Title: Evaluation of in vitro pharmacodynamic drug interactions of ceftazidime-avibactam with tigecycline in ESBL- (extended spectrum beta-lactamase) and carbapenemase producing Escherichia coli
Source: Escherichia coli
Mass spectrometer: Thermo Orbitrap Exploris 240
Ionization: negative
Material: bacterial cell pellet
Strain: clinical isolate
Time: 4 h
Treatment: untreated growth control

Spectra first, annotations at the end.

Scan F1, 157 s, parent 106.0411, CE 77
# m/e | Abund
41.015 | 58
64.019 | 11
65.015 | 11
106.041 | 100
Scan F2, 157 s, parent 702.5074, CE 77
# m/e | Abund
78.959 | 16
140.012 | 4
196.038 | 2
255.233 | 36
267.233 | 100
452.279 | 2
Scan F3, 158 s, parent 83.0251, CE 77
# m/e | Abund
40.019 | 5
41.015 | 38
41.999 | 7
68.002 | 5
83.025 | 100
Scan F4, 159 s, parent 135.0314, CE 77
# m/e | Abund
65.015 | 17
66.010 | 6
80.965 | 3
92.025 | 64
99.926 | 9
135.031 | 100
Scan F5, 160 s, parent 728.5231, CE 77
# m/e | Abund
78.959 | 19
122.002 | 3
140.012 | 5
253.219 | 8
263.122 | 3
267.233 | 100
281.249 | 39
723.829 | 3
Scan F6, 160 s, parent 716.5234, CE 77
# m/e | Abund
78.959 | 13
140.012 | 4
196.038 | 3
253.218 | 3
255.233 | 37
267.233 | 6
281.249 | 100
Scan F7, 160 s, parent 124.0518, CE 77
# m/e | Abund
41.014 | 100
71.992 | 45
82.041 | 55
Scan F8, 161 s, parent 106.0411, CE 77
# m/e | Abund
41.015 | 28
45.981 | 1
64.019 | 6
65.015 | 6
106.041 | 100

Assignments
F1 (106.0411): Likely formula C5H5N3 ([M-H]-, ion C5H4N3-).
Peaks:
106.041 C5H4N3- (precursor)
65.015 C3HN2- (C2H3N lost)
64.019 C4H2N- (CH2N2 lost)
Candidates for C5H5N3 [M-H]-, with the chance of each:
5-ethynyl-1H-imidazol-2-amine, C#Cc1cnc(N)[nH]1 (0.11)
CC(CC#N)=NC#N (in silico) (0.04)
something else (0.85)
F2 (702.5074): [M-H]- of PE 16:0_17:1, C38H74NO8P (rule-based lipid annotation). Chain lengths come from the fragments; sn-positions and double-bond positions are open.
Peaks:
267.233 C17H31O2-
255.233 C16H31O2-
140.012 C2H7NO4P-
78.959 O3P-
F3 (83.0251): Likely formula C3H4N2O ([M-H]-, ion C3H3N2O-).
Peaks:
83.025 C3H3N2O- (precursor)
68.002 C2N2O-•
41.999 CNO- (C2H3N lost)
40.019 C2H2N- (HNCO lost)
Candidates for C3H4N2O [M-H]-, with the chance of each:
N-cyanoacetamide, CC(=O)NC#N (0.25)
something else (0.75)
F4 (135.0314): Composition C5H3N4O-; not identified further. Likely class: Imidazopyrimidines.
Peaks:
135.031 C5H3N4O- (precursor)
92.025 C4H2N3- (HNCO lost)
65.015 C3HN2- (C2H2N2O lost)
F5 (728.5231): PE 17:1_18:1, C40H76NO8P, [M-H]-; phosphatidylethanolamine by its class-specific fragments.
Peaks:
281.249 C18H33O2-
267.233 C17H31O2-
253.219 C16H29O2-
140.012 C2H7NO4P-
78.959 O3P-
F6 (716.5234): Level 3: PE 16:0_18:1 | C39H76NO8P | [M-H]-. Double-bond positions are not determined.
Peaks:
281.249 C18H33O2-
267.233 C17H31O2-
255.233 C16H31O2-
140.012 C2H7NO4P-
78.959 O3P-
F7 (124.0518): Likely formula C5H7N3O ([M-H]-, ion C5H6N3O-).
Peaks:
82.041 C3H4N3- (C2H2O lost)
F8 (106.0411): Composition C5H4N3-; not identified further.
Peaks:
106.041 C5H4N3- (precursor)
65.015 C3HN2- (C2H3N lost)
64.019 C4H2N- (CH2N2 lost)
